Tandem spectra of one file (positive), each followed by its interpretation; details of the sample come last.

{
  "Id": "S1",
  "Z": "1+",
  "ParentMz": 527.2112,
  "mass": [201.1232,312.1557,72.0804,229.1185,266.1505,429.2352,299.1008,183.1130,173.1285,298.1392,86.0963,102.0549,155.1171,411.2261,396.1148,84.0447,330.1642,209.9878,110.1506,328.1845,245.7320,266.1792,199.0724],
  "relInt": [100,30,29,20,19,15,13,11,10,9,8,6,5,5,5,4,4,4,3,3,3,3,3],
  "label": ["C9H17N2O3+","","C4H10N+","C10H17N2O4+","","C19H33N4O7+ (loss of H3PO4)","C9H20N2O7P+","C9H15N2O2+","C8H17N2O2+","C13H20N3O5+","C5H12N+","C4H8NO2+","C8H15N2O+","C17H36N2O7P+ (loss of C2N2O4)","C13H23N3O9P+ (loss of C6H13NO2)","","","","","","","",""]
}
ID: C19H36N4O11P+; most likely C19H35N4O11P as [M+H]+. No structure assigned. (p = 0.99). tR 2.8 min.

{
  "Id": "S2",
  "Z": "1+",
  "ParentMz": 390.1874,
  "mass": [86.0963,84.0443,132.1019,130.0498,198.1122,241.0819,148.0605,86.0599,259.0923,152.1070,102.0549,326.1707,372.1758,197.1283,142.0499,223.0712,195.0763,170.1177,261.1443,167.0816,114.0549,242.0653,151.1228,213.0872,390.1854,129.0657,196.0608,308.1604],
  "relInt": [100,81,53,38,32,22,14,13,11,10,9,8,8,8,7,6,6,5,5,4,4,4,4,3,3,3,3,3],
  "label": ["C5H12N+","C4H6NO+","C6H14NO2+","C5H8NO3+","C10H16NO3+ (loss of C6H12N2O5)","C10H13N2O5+ (loss of C6H15NO3)","C5H10NO4+","C4H8NO+","C10H15N2O6+ (loss of C6H13NO2)","C9H14NO+","C4H8NO2+","C15H24N3O5+ (loss of CH2O2 + H2O)","C16H26N3O7+ (loss of H2O)","C10H17N2O2+ (loss of C6H11NO6)","C6H8NO3+","","C9H11N2O3+ (loss of C7H17NO5)","C9H16NO2+","C11H21N2O5+ (loss of C5H7NO3)","C8H11N2O2+","","","","","C16H28N3O8+ (precursor)","","",""]
}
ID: C16H28N3O8+; most likely C16H27N3O8 as [M+H]+. No structure assigned. (p = 1.00). tR 2.8 min.

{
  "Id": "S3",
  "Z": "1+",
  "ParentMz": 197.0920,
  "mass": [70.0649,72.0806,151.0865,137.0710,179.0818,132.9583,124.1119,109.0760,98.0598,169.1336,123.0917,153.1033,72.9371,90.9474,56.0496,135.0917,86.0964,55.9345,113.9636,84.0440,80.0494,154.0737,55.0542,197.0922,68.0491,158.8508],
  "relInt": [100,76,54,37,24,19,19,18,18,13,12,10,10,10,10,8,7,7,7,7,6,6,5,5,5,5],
  "label": ["C4H8N+ (loss of C5H5NO3)","C4H10N+ (loss of C5H3NO3)","C8H11N2O+ (loss of CH2O2)","C7H9N2O+ (loss of C2H4O2)","C9H11N2O2+ (loss of H2O)","","","C6H9N2+ (loss of C3H4O3)","C5H8NO+ (loss of C4H5NO2)","","C7H11N2+ (loss of C2H2O3)","","","","C3H6N+ (loss of C6H7NO3)","C8H11N2+ (loss of CH2O3)","","","","C4H6NO+ (loss of C5H7NO2)","C5H6N+ (loss of C4H7NO3)","","C4H7+ (loss of C5H6N2O3)","C9H13N2O3+ (precursor)","C4H6N+ (loss of C5H7NO3)",""]
}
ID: The ion is C9H13N2O3+. (p = 0.99). tR 2.8 min.

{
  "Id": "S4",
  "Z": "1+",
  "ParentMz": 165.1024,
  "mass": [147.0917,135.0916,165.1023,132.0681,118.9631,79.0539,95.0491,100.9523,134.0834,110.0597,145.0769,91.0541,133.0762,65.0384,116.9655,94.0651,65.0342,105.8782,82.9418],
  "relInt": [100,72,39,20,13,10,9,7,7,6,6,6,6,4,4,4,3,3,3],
  "label": ["C9H11N2+ (loss of H2O)","C8H11N2+ (loss of CH2O)","C9H13N2O+ (precursor)","C8H8N2+•","","C6H7+ (loss of C3H6N2O)","C6H7O+ (loss of C3H6N2)","","","C6H8NO+ (loss of C3H5N)","","C7H7+ (loss of C2H6N2O)","C8H9N2+ (loss of CH4O)","C5H5+ (loss of C4H8N2O)","","","","",""]
}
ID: The ion is C9H13N2O+. (p = 1.00). tR 2.8 min.

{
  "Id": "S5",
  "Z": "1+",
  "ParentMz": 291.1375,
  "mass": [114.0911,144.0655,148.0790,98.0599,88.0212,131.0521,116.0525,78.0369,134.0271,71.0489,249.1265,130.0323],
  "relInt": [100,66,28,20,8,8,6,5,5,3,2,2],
  "label": ["C6H12NO+ (loss of C6H11NO3S)","C6H10NO3+ (loss of C6H13NOS)","C6H14NOS+ (loss of C6H9NO3)","C5H8NO+ (loss of C7H15NO3S)","C3H6NS+","C6H11OS+ (loss of C6H12N2O3)","C5H10NS+ (loss of C7H13NO4)","C2H8NS+","C4H8NO2S+ (loss of C8H15NO2)","","",""]
}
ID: C12H23N2O4S+; most likely C12H22N2O4S as [M+H]+. No structure assigned. Likely class: Carboxylic acids and derivatives. (p = 0.99). tR 3.3 min.

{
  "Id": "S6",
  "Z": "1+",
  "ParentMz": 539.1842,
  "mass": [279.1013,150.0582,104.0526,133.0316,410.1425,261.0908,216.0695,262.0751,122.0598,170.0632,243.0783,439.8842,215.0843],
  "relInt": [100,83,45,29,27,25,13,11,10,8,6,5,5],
  "label": ["","C5H12NO2S+","C4H10NS+","C5H9O2S+","","","","","C7H8NO+","C8H12NOS+","","",""]
}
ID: C20H35N4O9S2+; most likely C20H34N4O9S2 as [M+H]+. No structure assigned. Likely class: Carboxylic acids and derivatives. (p = 0.99). tR 3.1 min.
Possible structures for C20H34N4O9S2 [M+H]+ (probability): CSCCC(NC(=O)CCC(NC(=O)C(CCSC)NC(=O)CCC(N)C(=O)O)C(=O)O)C(=O)O (in silico): 19%; not listed: 81%

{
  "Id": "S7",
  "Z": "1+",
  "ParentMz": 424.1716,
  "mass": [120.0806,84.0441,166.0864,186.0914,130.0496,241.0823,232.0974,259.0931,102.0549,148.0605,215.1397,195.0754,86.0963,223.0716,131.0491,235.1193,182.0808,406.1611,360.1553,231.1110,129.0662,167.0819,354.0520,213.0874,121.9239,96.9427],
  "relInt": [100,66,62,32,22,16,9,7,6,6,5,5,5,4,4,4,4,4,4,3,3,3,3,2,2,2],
  "label": ["C8H10N+","C4H6NO+","C9H12NO2+","C12H12NO+","C5H8NO3+","C10H13N2O5+ (loss of C9H13NO3)","C13H14NO3+ (loss of C6H12N2O5)","","C4H8NO2+","C5H10NO4+","C10H19N2O3+","C9H11N2O3+","C5H12N+","C10H11N2O4+","C9H7O+","","","","","","","","","","",""]
}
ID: C19H26N3O8+; most likely C19H25N3O8 as [M+H]+. No structure assigned. (p = 1.00). tR 3.1 min.
Possible structures for C19H25N3O8 [M+H]+ (probability): NC(CCC(=O)O)C(=O)NC(CCC(=O)NC(Cc1ccccc1)C(=O)O)C(=O)O: 8%; NC(CCC(=O)NC(Cc1ccccc1)C(=O)O)C(=O)NC(CCC(=O)O)C(=O)O (in silico): 3%; not listed: 89%

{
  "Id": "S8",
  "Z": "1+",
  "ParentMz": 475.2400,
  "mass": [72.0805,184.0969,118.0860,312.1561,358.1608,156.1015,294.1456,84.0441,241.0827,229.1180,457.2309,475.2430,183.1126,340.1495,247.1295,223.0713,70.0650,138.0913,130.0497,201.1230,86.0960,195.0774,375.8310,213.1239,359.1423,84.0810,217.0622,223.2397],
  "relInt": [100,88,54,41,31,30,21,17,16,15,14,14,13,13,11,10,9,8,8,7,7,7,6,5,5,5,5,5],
  "label": ["C4H10N+","C9H14NO3+","C5H12NO2+","C16H24O6+•","C15H24N3O7+ (loss of C5H11NO2)","C8H14NO2+","C16H22O5+•","C4H6NO+","","C10H17N2O4+","","C20H35N4O9+ (precursor)","C9H15N2O2+","C15H22N3O6+ (loss of C5H13NO3)","","C10H11N2O4+","C4H8N+","C8H12NO+","C5H8NO3+","C9H17N2O3+","C5H12N+","","","C10H17N2O3+","","C5H10N+","",""]
}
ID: C20H35N4O9+; most likely C20H34N4O9 as [M+H]+. No structure assigned. Likely class: Carboxylic acids and derivatives. (p = 0.99). tR 3.3 min.
Possible structures for C20H34N4O9 [M+H]+ (probability): CC(C)C(NC(=O)CCC(N)C(=O)NC(CCC(=O)NC(C(=O)O)C(C)C)C(=O)O)C(=O)O (in silico): 15%; not listed: 85%

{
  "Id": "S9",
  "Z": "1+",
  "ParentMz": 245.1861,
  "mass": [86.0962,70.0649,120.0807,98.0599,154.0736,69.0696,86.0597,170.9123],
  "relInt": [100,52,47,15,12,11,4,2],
  "label": ["C5H12N+ (loss of C7H13NO3)","C4H8N+ (loss of C8H17NO3)","C8H10N+ (loss of C4H15NO3)","C5H8NO+ (loss of C7H17NO2)","","C5H9+ (loss of C7H16N2O3)","C4H8NO+ (loss of C8H17NO2)",""]
}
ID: C12H25N2O3+; most likely C12H24N2O3 as [M+H]+. No structure assigned. (p = 0.99). tR 2.9 min.
Possible structures for C12H24N2O3 [M+H]+ (probability): Isoleucylisoleucine, CCC(C)C(N)C(=O)NC(C(=O)O)C(C)CC: 8%; H-Leu-Ile-OH, CCC(C)C(NC(=O)C(N)CC(C)C)C(=O)O: 6%; Leucylleucine, CC(C)CC(N)C(=O)NC(CC(C)C)C(=O)O: 5%; H-Ile-Leu-OH, CCC(C)C(N)C(=O)NC(CC(C)C)C(=O)O: 4%; not listed: 77%

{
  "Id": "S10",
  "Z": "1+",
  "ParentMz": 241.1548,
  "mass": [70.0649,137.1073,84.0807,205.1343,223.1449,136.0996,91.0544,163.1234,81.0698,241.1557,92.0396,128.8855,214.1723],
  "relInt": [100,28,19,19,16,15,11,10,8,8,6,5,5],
  "label": ["C4H8N+ (loss of C8H13NO3)","C8H13N2+ (loss of C4H8O3)","C5H10N+ (loss of C7H11NO3)","","","C8H12N2+•","C7H7+ (loss of C5H14N2O3)","C10H15N2+ (loss of C2H6O3)","C6H9+ (loss of C6H12N2O3)","C12H21N2O3+ (precursor)","","",""]
}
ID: The ion is C12H21N2O3+. (p = 0.98). tR 2.9 min.

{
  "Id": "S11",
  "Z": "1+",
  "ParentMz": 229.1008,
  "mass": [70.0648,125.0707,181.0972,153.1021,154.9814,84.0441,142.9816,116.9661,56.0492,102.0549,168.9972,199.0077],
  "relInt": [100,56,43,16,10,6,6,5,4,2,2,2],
  "label": ["C4H8N+ (loss of C6H9NO2S)","C6H9N2O+ (loss of C4H8OS)","C9H13N2O2+ (loss of CH4S)","C8H13N2O+ (loss of C2H4OS)","","C4H6NO+ (loss of C6H11NOS)","","","","","",""]
}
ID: C10H17N2O2S+; most likely C10H16N2O2S as [M+H]+. No structure assigned. (p = 0.95). tR 3.1 min.
Possible structures for C10H16N2O2S [M+H]+ (probability): cyclo(methionylpropyl), CSCCC1NC(=O)C2CCCN2C1=O: 31%; not listed: 69%

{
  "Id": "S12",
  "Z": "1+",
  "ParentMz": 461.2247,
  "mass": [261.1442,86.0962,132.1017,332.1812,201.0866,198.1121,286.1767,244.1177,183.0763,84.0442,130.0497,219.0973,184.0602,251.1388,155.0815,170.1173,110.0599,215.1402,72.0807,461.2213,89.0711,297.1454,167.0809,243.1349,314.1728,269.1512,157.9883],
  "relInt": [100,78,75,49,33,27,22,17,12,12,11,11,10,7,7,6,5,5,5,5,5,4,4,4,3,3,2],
  "label": ["C11H21N2O5+","C5H12N+","C6H14NO2+","C14H26N3O6+ (loss of C5H7NO3)","C8H13N2O4+","C10H16NO3+","","C11H18NO5+","C8H11N2O3+","C4H6NO+","C5H8NO3+","C8H15N2O5+","C8H10NO4+","C13H19N2O3+","C7H11N2O2+","C9H16NO2+","C6H8NO+","","C4H10N+","C19H33N4O9+ (precursor)","C3H9N2O+","","","","","",""]
}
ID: C19H33N4O9+; most likely C19H32N4O9 as [M+H]+. No structure assigned. Likely class: Carboxylic acids and derivatives. (p = 0.99). tR 2.8 min.

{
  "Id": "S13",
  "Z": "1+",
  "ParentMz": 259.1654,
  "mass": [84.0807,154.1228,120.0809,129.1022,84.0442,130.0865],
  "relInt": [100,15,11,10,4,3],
  "label": ["C5H10N+ (loss of C7H13NO4)","C9H16NO+ (loss of C3H7NO3)","C8H10N+ (loss of C4H13NO4)","C6H13N2O+ (loss of C6H10O3)","C4H6NO+ (loss of C8H17NO3)",""]
}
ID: C12H23N2O4+; most likely C12H22N2O4 as [M+H]+. No structure assigned. (p = 0.97). tR 2.9 min.
Possible structures for C12H22N2O4 [M+H]+ (probability): CCCC(=O)NCCCCC(NC(C)=O)C(=O)O (in silico): 20%; CCCC(=O)NC(CCCCNC(C)=O)C(=O)O (in silico): 4%; not listed: 76%

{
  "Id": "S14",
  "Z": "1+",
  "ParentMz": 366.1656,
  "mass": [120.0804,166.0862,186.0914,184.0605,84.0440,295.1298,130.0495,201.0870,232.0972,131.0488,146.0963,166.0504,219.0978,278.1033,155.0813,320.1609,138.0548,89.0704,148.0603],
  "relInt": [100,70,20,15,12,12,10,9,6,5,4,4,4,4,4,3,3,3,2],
  "label": ["C8H10N+","C9H12NO2+","C12H12NO+ (loss of C5H12N2O5)","C8H10NO4+ (loss of C9H14N2O2)","C4H6NO+","","C5H8NO3+","C8H13N2O4+ (loss of C9H11NO2)","C13H14NO3+ (loss of C4H10N2O3)","C9H7O+","C10H12N+","C8H8NO3+","C8H15N2O5+ (loss of C9H9NO)","","","","","",""]
}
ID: C17H24N3O6+; most likely C17H23N3O6 as [M+H]+. No structure assigned. (p = 1.00). tR 3.0 min.
Possible structures for C17H23N3O6 [M+H]+ (probability): CC(N)C(=O)NC(CCC(=O)NC(Cc1ccccc1)C(=O)O)C(=O)O (in silico): 22%; not listed: 78%

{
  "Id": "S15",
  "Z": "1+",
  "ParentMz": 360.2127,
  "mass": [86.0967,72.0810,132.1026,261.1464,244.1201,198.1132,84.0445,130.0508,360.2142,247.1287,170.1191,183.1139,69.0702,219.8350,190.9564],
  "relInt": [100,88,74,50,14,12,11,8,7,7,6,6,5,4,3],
  "label": ["C5H12N+","C4H10N+","C6H14NO2+","C14H19N3O2+•","C14H16N2O2+•","","C4H6NO+","","C16H30N3O6+ (precursor)","C10H19N2O5+ (loss of C6H11NO)","","","C5H9+","",""]
}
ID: C16H30N3O6+; most likely C16H29N3O6 as [M+H]+. No structure assigned. (p = 0.99). tR 3.1 min.

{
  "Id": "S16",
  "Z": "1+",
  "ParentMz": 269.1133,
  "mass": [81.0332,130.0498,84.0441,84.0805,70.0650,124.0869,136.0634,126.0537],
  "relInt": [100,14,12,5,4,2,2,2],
  "label": ["C5H5O+ (loss of C7H12N2O4)","C5H8NO3+ (loss of C7H9NO2)","C4H6NO+ (loss of C8H11NO4)","C5H10N+ (loss of C7H7NO5)","C4H8N+ (loss of C8H9NO5)","","",""]
}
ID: C12H17N2O5+; most likely C12H16N2O5 as [M+H]+. No structure assigned. (p = 0.99). tR 2.9 min.
Possible structures for C12H16N2O5 [M+H]+ (probability): CC(=O)NC(CCC(=O)NCc1ccco1)C(=O)O (in silico): 23%; not listed: 77%

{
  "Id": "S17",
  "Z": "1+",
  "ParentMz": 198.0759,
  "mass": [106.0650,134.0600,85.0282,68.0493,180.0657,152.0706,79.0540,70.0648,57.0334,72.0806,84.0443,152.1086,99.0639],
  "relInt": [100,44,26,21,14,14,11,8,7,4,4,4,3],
  "label": ["C7H8N+ (loss of C2H4O4)","C8H8NO+ (loss of CH2O2 + H2O)","C4H5O2+ (loss of C5H7NO2)","C4H6N+ (loss of C5H6O4)","C9H10NO3+ (loss of H2O)","C8H10NO2+ (loss of CH2O2)","C6H7+ (loss of C3H5NO4)","C4H8N+ (loss of C5H4O4)","C3H5O+ (loss of C6H7NO3)","","","",""]
}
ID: C9H12NO4+; most likely C9H11NO4 as [M+H]+. No structure assigned. (p = 0.92). tR 3.1 min.
Possible structures for C9H11NO4 [M+H]+ (probability): 2-pyrrol-1-ylpentanedioic acid, O=C(O)CCC(C(=O)O)n1cccc1: 14%; not listed: 86%

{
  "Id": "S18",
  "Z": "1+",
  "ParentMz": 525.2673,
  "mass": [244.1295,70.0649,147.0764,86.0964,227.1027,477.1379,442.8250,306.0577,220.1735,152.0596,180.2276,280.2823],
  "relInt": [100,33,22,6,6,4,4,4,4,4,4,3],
  "label": ["C10H18N3O4+","C4H8N+","C5H11N2O3+","C5H12N+","","","","","","","",""]
}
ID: C23H37N6O8+; most likely C23H36N6O8 as [M+H]+. No structure assigned. (p = 0.91). tR 3.2 min.
Possible structures for C23H36N6O8 [M+H]+ (probability): CC(C)CC(NC(=O)CNC(=O)C1CCC(=O)N1)C(=O)N1CCCC1C(=O)NC(CCC(N)=O)C(=O)O (in silico): 9%; CCC(C)C(NC(=O)CNC(=O)C1CCC(=O)N1)C(=O)N1CCCC1C(=O)NC(CCC(N)=O)C(=O)O (in silico): 4%; not listed: 87%

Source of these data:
Organism or sample type: Amycolatopsis japonicum
Instrument: Orbitrap ID-X
Study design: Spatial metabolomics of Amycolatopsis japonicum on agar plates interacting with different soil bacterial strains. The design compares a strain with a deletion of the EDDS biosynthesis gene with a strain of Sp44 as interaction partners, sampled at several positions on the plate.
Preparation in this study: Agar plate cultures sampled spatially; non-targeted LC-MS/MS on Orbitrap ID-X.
Setting: agar plate
Genotype: EDDS gene deletion mutant
Project: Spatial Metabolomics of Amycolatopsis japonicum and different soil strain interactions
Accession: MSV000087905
